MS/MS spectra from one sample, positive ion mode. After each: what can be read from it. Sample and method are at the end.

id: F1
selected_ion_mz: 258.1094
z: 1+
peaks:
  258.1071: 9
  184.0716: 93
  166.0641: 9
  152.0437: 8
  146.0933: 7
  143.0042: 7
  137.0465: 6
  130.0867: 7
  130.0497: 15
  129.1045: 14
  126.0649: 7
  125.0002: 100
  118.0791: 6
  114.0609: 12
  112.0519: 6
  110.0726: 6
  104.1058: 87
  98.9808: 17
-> Ion formula C8H21NO6P+; adduct and structure open. RT 0.3 min.
Peak formulas, by exact mass: 104.1058 C5H14NO+ | 125.0002 C2H6O4P+ | 130.0497 C5H8NO3+ | 130.0867 C6H12NO2+ | 184.0716 C5H15NO4P+ loss of C3H6O2 | 258.1071 C8H21NO6P+ (precursor)

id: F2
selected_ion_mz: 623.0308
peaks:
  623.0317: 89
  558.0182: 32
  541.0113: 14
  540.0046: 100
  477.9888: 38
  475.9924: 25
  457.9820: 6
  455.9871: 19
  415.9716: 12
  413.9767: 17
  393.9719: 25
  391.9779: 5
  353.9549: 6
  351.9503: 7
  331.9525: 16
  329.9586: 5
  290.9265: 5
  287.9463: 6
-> Unassigned. RT 0.6 min.

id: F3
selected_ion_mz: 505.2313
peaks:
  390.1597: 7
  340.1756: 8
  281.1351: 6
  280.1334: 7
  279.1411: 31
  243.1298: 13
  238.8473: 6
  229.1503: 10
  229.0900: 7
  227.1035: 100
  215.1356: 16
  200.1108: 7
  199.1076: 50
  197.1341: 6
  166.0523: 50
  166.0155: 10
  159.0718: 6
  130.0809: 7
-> Not annotated. RT 1.0 min.

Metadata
Source given for the study: animalia
Instrument: maXis
Preparation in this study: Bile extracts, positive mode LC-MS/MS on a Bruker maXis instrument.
Material: bile
Method: positive mode LC-MS/MS, maXis
Study: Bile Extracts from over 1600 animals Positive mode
Tags: Bile Acids, Animals, Bile Salts
